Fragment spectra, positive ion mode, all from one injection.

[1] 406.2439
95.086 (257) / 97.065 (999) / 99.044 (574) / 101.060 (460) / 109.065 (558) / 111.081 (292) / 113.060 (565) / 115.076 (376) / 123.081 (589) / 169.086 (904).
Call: Likely formula C19H32O8 ([M+NH4]+, ion C19H36NO8+). Confidence 0.90. It comes off at 7.9 min.
Peak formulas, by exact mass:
- m/z 95.086 C7H11+
- m/z 97.065 C6H9O+
- m/z 99.044 C5H7O2+
- m/z 101.060 C5H9O2+
- m/z 109.065 C7H9O+
- m/z 111.081 C7H11O+
- m/z 113.060 C6H9O2+
- m/z 115.076 C6H11O2+
- m/z 169.086 C9H13O3+

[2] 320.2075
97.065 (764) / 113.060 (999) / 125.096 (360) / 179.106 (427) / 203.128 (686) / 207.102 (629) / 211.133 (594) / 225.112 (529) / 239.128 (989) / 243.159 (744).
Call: Likely formula C15H26O6 ([M+NH4]+, ion C15H30NO6+). Confidence 0.99. It comes off at 8.0 min.
Peak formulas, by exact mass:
- m/z 97.065 C6H9O+
- m/z 113.060 C6H9O2+
- m/z 125.096 C8H13O+
- m/z 203.128 C10H19O4+
- m/z 207.102 C12H15O3+
- m/z 211.133 C12H19O3+
- m/z 225.112 C12H17O4+ (C3H13NO2 lost)
- m/z 239.128 C13H19O4+ (C2H11NO2 lost)
- m/z 243.159 C13H23O4+ (C2H7NO2 lost)

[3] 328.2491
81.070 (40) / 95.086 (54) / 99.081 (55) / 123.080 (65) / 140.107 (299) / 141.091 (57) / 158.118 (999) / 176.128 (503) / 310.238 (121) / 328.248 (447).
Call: C18H33NO4, [M+H]+: CC(C)CC1NC(=O)CCCCCCCC(C)OC(=O)CC1O or an isomer (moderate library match). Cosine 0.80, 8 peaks. It comes off at 8.0 min.
Peak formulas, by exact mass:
- m/z 140.107 C8H14NO+
- m/z 158.118 C8H16NO2+
- m/z 176.128 C8H18NO3+
- m/z 310.238 C18H32NO3+ (H2O lost)
- m/z 328.248 precursor

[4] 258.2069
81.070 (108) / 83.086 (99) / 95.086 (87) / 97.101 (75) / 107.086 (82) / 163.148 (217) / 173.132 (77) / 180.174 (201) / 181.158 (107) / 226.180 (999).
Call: Likely formula C14H27NO3 ([M+H]+, ion C14H28NO3+). Confidence 0.99. It comes off at 8.0 min.
Possible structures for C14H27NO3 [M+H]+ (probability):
- COC(=O)CCCCCCCCCCCC(N)=O (in silico): 9%
- 14-amino-14-oxotetradecanoic acid, NC(=O)CCCCCCCCCCCCC(=O)O (in silico): 3%
- not listed: 88%
Peak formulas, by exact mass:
- m/z 81.070 C6H9+
- m/z 83.086 C6H11+
- m/z 95.086 C7H11+
- m/z 97.101 C7H13+
- m/z 107.086 C8H11+
- m/z 163.148 C12H19+ (C2H9NO3 lost)
- m/z 173.132 C13H17+ (CH11NO3 lost)
- m/z 180.174 C12H22N+ (C2H6O3 lost)
- m/z 181.158 C12H21O+ (C2H7NO2 lost)
- m/z 226.180 C13H24NO2+ (CH4O lost)

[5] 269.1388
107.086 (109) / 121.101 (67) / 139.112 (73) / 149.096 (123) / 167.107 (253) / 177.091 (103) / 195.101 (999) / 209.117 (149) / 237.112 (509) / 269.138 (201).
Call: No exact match. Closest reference: Methyl jasmonate, CCC=CCC1C(=O)CCC1CC(=O)OC ([M+H]+ 225.1485), shifted by +43.9898 (+CO2). Formula C14H20O5, [M+H]+. Treat the relationship as a lead only. It comes off at 8.0 min.
Peak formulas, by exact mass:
- m/z 107.086 C8H11+
- m/z 149.096 C10H13O+
- m/z 167.107 C10H15O2+
- m/z 177.091 C11H13O2+ (C3H8O3 lost)
- m/z 195.101 C11H15O3+ (C3H6O2 lost)
- m/z 209.117 C12H17O3+ (C2H4O2 lost)
- m/z 237.112 C13H17O4+ (CH4O lost)
- m/z 269.138 precursor

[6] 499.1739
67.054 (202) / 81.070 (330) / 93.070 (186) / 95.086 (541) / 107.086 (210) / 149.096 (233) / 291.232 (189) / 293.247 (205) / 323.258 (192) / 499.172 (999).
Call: Formula C25H32O8 ([M+K]+), rings plus double bonds: 10. No structure assigned. It comes off at 8.0 min.
Peak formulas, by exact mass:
- m/z 67.054 C5H7+
- m/z 81.070 C6H9+
- m/z 93.070 C7H9+
- m/z 95.086 C7H11+
- m/z 107.086 C8H11+
- m/z 149.096 C10H13O+
- m/z 499.172 precursor

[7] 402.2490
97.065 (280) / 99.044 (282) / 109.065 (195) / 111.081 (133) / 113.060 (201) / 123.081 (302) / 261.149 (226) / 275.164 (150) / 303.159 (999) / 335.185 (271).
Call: Likely formula C20H32O7 ([M+NH4]+, ion C20H36NO7+). Confidence 0.96. It comes off at 8.0 min.
Peak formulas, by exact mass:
- m/z 97.065 C6H9O+
- m/z 99.044 C5H7O2+
- m/z 109.065 C7H9O+
- m/z 111.081 C7H11O+
- m/z 113.060 C6H9O2+
- m/z 275.164 C17H23O3+
- m/z 303.159 C18H23O4+ (C2H13NO3 lost)
- m/z 335.185 C19H27O5+ (CH9NO2 lost)

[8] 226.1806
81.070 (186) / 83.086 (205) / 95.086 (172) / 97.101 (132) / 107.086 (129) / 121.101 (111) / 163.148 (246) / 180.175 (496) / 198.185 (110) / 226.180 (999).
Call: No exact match. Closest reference: FA 13:1;O2 ([M+H-H2O]+ 227.1642), shifted by -0.9840 (+HN -O). That gives C13H24NO2+. Probably O replaced by NH (such as acid to amide); the site is not known. Treat the relationship as a lead only. May be an in-source fragment of scan 4. It comes off at 8.0 min.
Peak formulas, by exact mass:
- m/z 81.070 C6H9+
- m/z 83.086 C6H11+
- m/z 95.086 C7H11+
- m/z 97.101 C7H13+
- m/z 107.086 C8H11+
- m/z 163.148 C12H19+ (CH5NO2 lost)
- m/z 180.175 C12H22N+ (CH2O2 lost)
- m/z 226.180 precursor

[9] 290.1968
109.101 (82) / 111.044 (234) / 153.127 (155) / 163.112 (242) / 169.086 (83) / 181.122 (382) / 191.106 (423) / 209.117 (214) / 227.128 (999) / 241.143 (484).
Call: Level 3: related to the [M+NH4]+ ion of 4-Oxododecanedioic acid, O=C(O)CCCCCCCC(=O)CCC(=O)O, with +C2H4 (+28.0313 Da). Formula C14H24O5, [M+NH4]+. The formula is firmer than the structure. It comes off at 8.0 min.
Peak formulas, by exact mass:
- m/z 109.101 C8H13+
- m/z 111.044 C6H7O2+
- m/z 153.127 C10H17O+
- m/z 163.112 C11H15O+
- m/z 181.122 C11H17O2+
- m/z 191.106 C12H15O2+ (C2H13NO3 lost)
- m/z 209.117 C12H17O3+ (C2H11NO2 lost)
- m/z 227.128 C12H19O4+ (C2H9NO lost)

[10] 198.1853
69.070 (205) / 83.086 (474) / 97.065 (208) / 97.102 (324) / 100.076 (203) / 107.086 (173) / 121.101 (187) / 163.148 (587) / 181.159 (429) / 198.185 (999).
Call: Composition C12H24NO+; not identified further. Confidence 1.00. It comes off at 8.0 min.
Peak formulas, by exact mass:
- m/z 69.070 C5H9+
- m/z 83.086 C6H11+
- m/z 97.065 C6H9O+
- m/z 97.102 C7H13+
- m/z 100.076 C5H10NO+ (C7H14 lost)
- m/z 107.086 C8H11+ (C4H13NO lost)
- m/z 163.148 C12H19+ (H2O + NH3 lost)
- m/z 181.159 C12H21O+ (NH3 lost)
- m/z 198.185 precursor

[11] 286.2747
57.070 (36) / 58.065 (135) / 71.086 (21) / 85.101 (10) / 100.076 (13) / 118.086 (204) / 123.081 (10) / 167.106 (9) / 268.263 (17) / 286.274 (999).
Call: Composition C17H36NO2+; not identified further. Confidence 1.00. It comes off at 8.1 min.
Possible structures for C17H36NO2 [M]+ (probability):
- 2-carboxyethyl-dodecyl-dimethylazanium, CCCCCCCCCCCC[N+](C)(C)CCC(=O)O: 43%
- not listed: 57%
Peak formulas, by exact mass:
- m/z 57.070 C4H9+
- m/z 58.065 C3H8N+
- m/z 71.086 C5H11+
- m/z 85.101 C6H13+
- m/z 100.076 C5H10NO+
- m/z 118.086 C5H12NO2+
- m/z 268.263 C17H34NO+ (H2O lost)
- m/z 286.274 precursor

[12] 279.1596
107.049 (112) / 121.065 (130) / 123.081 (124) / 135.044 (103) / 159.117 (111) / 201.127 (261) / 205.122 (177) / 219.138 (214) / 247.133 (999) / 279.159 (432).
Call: Composition C16H23O4+; not identified further. Confidence 1.00. It comes off at 8.1 min.
Peak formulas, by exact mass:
- m/z 107.049 C7H7O+
- m/z 121.065 C8H9O+
- m/z 135.044 C8H7O2+
- m/z 159.117 C12H15+
- m/z 201.127 C14H17O+ (C2H6O3 lost)
- m/z 205.122 C13H17O2+ (C3H6O2 lost)
- m/z 219.138 C14H19O2+ (C2H4O2 lost)
- m/z 247.133 C15H19O3+ (CH4O lost)
- m/z 279.159 precursor

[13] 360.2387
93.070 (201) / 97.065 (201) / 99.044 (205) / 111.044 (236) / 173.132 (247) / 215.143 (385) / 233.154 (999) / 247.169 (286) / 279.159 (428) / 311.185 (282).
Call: Composition C18H34NO6+; not identified further. Confidence 1.00. It comes off at 8.1 min.
Peak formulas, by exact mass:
- m/z 93.070 C7H9+
- m/z 97.065 C6H9O+
- m/z 99.044 C5H7O2+
- m/z 111.044 C6H7O2+
- m/z 173.132 C13H17+
- m/z 215.143 C15H19O+
- m/z 233.154 C15H21O2+
- m/z 247.169 C16H23O2+
- m/z 279.159 C16H23O4+ (C2H11NO2 lost)
- m/z 311.185 C17H27O5+ (CH7NO lost)

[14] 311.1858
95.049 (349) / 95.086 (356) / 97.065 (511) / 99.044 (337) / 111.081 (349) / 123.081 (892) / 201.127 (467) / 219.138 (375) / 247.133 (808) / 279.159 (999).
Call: Composition C17H27O5+; not identified further. Confidence 1.00. It comes off at 8.1 min.
Peak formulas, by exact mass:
- m/z 95.049 C6H7O+
- m/z 95.086 C7H11+
- m/z 97.065 C6H9O+
- m/z 99.044 C5H7O2+
- m/z 111.081 C7H11O+
- m/z 201.127 C14H17O+
- m/z 219.138 C14H19O2+ (C3H8O3 lost)
- m/z 247.133 C15H19O3+ (C2H8O2 lost)
- m/z 279.159 C16H23O4+ (CH4O lost)

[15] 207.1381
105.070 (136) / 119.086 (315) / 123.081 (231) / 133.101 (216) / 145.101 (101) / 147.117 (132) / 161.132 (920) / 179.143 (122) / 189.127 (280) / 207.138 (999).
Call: Composition C13H19O2+; not identified further. Confidence 1.00. It comes off at 8.1 min.
Peak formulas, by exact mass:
- m/z 105.070 C8H9+
- m/z 119.086 C9H11+ (C4H8O2 lost)
- m/z 133.101 C10H13+ (C3H6O2 lost)
- m/z 145.101 C11H13+ (C2H6O2 lost)
- m/z 147.117 C11H15+ (C2H4O2 lost)
- m/z 161.132 C12H17+ (CH2O2 lost)
- m/z 179.143 C12H19O+ (CO lost)
- m/z 189.127 C13H17O+ (H2O lost)
- m/z 207.138 precursor

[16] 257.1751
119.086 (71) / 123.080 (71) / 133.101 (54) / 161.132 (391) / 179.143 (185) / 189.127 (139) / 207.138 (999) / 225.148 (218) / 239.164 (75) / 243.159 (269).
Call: Composition C14H25O4+; not identified further. Confidence 1.00. It comes off at 8.1 min.
Peak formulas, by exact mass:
- m/z 119.086 C9H11+
- m/z 133.101 C10H13+
- m/z 161.132 C12H17+ (C2H8O4 lost)
- m/z 179.143 C12H19O+ (C2H6O3 lost)
- m/z 189.127 C13H17O+ (CH8O3 lost)
- m/z 207.138 C13H19O2+ (CH6O2 lost)
- m/z 225.148 C13H21O3+ (CH4O lost)
- m/z 239.164 C14H23O3+ (H2O lost)
- m/z 243.159 C13H23O4+ (CH2 lost)

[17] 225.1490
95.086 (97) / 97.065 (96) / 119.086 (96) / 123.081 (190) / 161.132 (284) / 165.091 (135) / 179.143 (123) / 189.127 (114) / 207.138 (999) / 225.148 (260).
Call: Composition C13H21O3+; not identified further. Confidence 1.00. May be an in-source fragment of scan 16. It comes off at 8.2 min.
Peak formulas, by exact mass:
- m/z 95.086 C7H11+
- m/z 97.065 C6H9O+
- m/z 119.086 C9H11+
- m/z 161.132 C12H17+ (CH2O2 + H2O lost)
- m/z 165.091 C10H13O2+ (C3H8O lost)
- m/z 179.143 C12H19O+ (CH2O2 lost)
- m/z 189.127 C13H17O+ (2 H2O lost)
- m/z 207.138 C13H19O2+ (H2O lost)
- m/z 225.148 precursor

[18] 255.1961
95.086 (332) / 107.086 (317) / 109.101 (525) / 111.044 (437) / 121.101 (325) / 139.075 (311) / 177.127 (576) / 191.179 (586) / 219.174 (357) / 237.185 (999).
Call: Composition C15H27O3+; not identified further. Confidence 1.00. It comes off at 8.2 min.
Peak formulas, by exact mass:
- m/z 95.086 C7H11+
- m/z 107.086 C8H11+
- m/z 109.101 C8H13+
- m/z 111.044 C6H7O2+
- m/z 139.075 C8H11O2+
- m/z 177.127 C12H17O+ (C3H10O2 lost)
- m/z 191.179 C14H23+ (CH2O2 + H2O lost)
- m/z 219.174 C15H23O+ (2 H2O lost)
- m/z 237.185 C15H25O2+ (H2O lost)

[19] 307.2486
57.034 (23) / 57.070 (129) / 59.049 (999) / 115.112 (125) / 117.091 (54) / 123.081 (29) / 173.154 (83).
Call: Likely formula C16H34O5 ([M+H]+, ion C16H35O5+). Class: Organooxygen compounds. Confidence 0.98. It comes off at 8.2 min.
Possible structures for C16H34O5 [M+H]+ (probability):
- CCCCOCC(C)OCC(C)OCC(C)OCC(C)O: 30%
- 3-[3-[3-(3-butoxypropoxy)propoxy]propoxy]propan-1-ol, CCCCOCCCOCCCOCCCOCCCO: 24%
- 2-[2-[2-(2-butoxypropoxy)propoxy]propoxy]propan-1-ol, CCCCOC(C)COC(C)COC(C)COC(C)CO: 5%
- not listed: 41%
Peak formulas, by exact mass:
- m/z 57.070 C4H9+
- m/z 59.049 C3H7O+
- m/z 115.112 C7H15O+
- m/z 117.091 C6H13O2+
- m/z 173.154 C10H21O2+

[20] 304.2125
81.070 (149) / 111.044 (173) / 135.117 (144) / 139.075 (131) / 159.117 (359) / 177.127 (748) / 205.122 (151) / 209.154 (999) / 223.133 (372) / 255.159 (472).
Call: Likely formula C15H26O5 ([M+NH4]+, ion C15H30NO5+). Confidence 0.98. It comes off at 8.2 min.
Peak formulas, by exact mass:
- m/z 81.070 C6H9+
- m/z 111.044 C6H7O2+
- m/z 135.117 C10H15+
- m/z 139.075 C8H11O2+
- m/z 159.117 C12H15+
- m/z 177.127 C12H17O+
- m/z 205.122 C13H17O2+ (C2H13NO3 lost)
- m/z 209.154 C13H21O2+ (C2H9NO3 lost)
- m/z 223.133 C13H19O3+ (C2H11NO2 lost)
- m/z 255.159 C14H23O4+ (CH7NO lost)

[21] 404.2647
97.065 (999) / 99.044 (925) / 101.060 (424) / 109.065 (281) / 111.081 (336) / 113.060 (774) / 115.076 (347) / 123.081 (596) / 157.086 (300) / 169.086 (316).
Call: Likely formula C20H34O7 ([M+NH4]+, ion C20H38NO7+). Confidence 0.96. It comes off at 8.2 min.
Peak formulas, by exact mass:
- m/z 97.065 C6H9O+
- m/z 99.044 C5H7O2+
- m/z 101.060 C5H9O2+
- m/z 109.065 C7H9O+
- m/z 111.081 C7H11O+
- m/z 113.060 C6H9O2+
- m/z 115.076 C6H11O2+
- m/z 157.086 C8H13O3+
- m/z 169.086 C9H13O3+

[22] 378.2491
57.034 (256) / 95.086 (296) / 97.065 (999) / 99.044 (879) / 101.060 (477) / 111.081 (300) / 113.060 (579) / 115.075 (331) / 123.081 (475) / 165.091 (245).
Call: Likely formula C18H32O7 ([M+NH4]+, ion C18H36NO7+). Confidence 0.97. It comes off at 8.3 min.
Peak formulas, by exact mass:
- m/z 57.034 C3H5O+
- m/z 95.086 C7H11+
- m/z 97.065 C6H9O+
- m/z 99.044 C5H7O2+
- m/z 101.060 C5H9O2+
- m/z 111.081 C7H11O+
- m/z 113.060 C6H9O2+
- m/z 115.075 C6H11O2+
- m/z 165.091 C10H13O2+

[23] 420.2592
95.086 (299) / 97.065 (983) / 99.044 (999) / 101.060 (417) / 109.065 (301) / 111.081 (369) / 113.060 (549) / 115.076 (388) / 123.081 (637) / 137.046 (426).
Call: Likely formula C20H34O8 ([M+NH4]+, ion C20H38NO8+). Confidence 0.93. It comes off at 8.3 min.
Peak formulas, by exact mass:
- m/z 95.086 C7H11+
- m/z 97.065 C6H9O+
- m/z 99.044 C5H7O2+
- m/z 101.060 C5H9O2+
- m/z 109.065 C7H9O+
- m/z 111.081 C7H11O+
- m/z 113.060 C6H9O2+
- m/z 115.076 C6H11O2+

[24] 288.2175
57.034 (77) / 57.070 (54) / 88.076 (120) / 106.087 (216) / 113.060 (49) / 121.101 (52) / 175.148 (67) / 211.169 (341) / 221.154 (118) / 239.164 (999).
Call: Composition C15H30NO4+; not identified further. Confidence 1.00. It comes off at 8.3 min.
Peak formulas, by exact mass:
- m/z 57.034 C3H5O+
- m/z 57.070 C4H9+
- m/z 113.060 C6H9O2+
- m/z 175.148 C13H19+
- m/z 211.169 C13H23O2+ (C2H7NO2 lost)
- m/z 221.154 C14H21O2+ (CH9NO2 lost)
- m/z 239.164 C14H23O3+ (CH7NO lost)

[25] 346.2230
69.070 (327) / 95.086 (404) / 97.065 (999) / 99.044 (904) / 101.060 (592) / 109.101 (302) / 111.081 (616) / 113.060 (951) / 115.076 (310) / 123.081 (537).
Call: Composition C17H32NO6+; not identified further. Confidence 0.95. It comes off at 8.3 min.
Peak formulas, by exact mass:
- m/z 69.070 C5H9+
- m/z 95.086 C7H11+
- m/z 97.065 C6H9O+
- m/z 99.044 C5H7O2+
- m/z 101.060 C5H9O2+
- m/z 109.101 C8H13+
- m/z 111.081 C7H11O+
- m/z 113.060 C6H9O2+
- m/z 115.076 C6H11O2+

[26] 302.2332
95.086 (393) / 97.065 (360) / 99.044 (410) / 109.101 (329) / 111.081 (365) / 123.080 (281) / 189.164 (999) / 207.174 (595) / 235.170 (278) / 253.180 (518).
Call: Composition C16H32NO4+; not identified further. Confidence 1.00. It comes off at 8.3 min.
Peak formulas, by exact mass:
- m/z 95.086 C7H11+
- m/z 97.065 C6H9O+
- m/z 99.044 C5H7O2+
- m/z 109.101 C8H13+
- m/z 111.081 C7H11O+
- m/z 189.164 C14H21+
- m/z 207.174 C14H23O+ (C2H9NO3 lost)
- m/z 235.170 C15H23O2+ (CH9NO2 lost)
- m/z 253.180 C15H25O3+ (CH7NO lost)

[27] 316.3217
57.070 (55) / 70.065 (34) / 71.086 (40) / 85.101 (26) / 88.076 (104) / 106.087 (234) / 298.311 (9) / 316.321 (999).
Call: Composition C19H42NO2+; not identified further. Confidence 1.00. It comes off at 8.3 min.
Peak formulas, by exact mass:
- m/z 57.070 C4H9+
- m/z 71.086 C5H11+
- m/z 85.101 C6H13+
- m/z 298.311 C19H40NO+ (H2O lost)
- m/z 316.321 precursor

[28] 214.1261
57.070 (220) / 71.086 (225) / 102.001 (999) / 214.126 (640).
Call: C11H19NOS, seen as [M+H]+; assigned to Octhilinone, CCCCCCCCn1sccc1=O. Confidence 0.97. It comes off at 8.4 min.
Possible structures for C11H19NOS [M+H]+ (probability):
- Octhilinone, CCCCCCCCn1sccc1=O: 97%
- not listed: 3%
Peak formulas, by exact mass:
- m/z 57.070 C4H9+ from *CCCC
- m/z 71.086 C5H11+ from *CCCCC
- m/z 102.001 C3H4NOS+
- m/z 214.126 precursor

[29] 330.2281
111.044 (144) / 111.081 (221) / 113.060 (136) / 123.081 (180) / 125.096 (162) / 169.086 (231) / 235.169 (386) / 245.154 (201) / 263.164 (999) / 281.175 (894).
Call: Composition C17H32NO5+; not identified further. Confidence 1.00. It comes off at 8.4 min.
Peak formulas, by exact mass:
- m/z 111.044 C6H7O2+
- m/z 111.081 C7H11O+
- m/z 113.060 C6H9O2+
- m/z 125.096 C8H13O+
- m/z 169.086 C9H13O3+
- m/z 235.169 C15H23O2+ (C2H9NO3 lost)
- m/z 245.154 C16H21O2+ (CH11NO3 lost)
- m/z 263.164 C16H23O3+ (CH9NO2 lost)
- m/z 281.175 C16H25O4+ (CH7NO lost)

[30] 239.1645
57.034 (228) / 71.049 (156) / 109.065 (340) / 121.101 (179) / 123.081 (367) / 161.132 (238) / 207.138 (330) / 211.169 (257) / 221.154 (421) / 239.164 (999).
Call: Composition C14H23O3+; not identified further. Confidence 1.00. Co-elutes with scan 24, which gives this ion as a fragment: possibly formed in the source. It comes off at 8.4 min.
Peak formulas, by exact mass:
- m/z 57.034 C3H5O+
- m/z 71.049 C4H7O+
- m/z 109.065 C7H9O+
- m/z 161.132 C12H17+ (C2H6O3 lost)
- m/z 207.138 C13H19O2+ (CH4O lost)
- m/z 211.169 C13H23O2+ (CO lost)
- m/z 221.154 C14H21O2+ (H2O lost)
- m/z 239.164 precursor

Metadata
Listed for the study as a whole: environmental samples, Synechococcus
Mass spectrometer: Q Exactive
Material: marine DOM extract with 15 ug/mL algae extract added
Method: positive mode, Q Exactive, MS2 DDA
Project: DOM LCMS Interlab Ring Trial - Lab 2
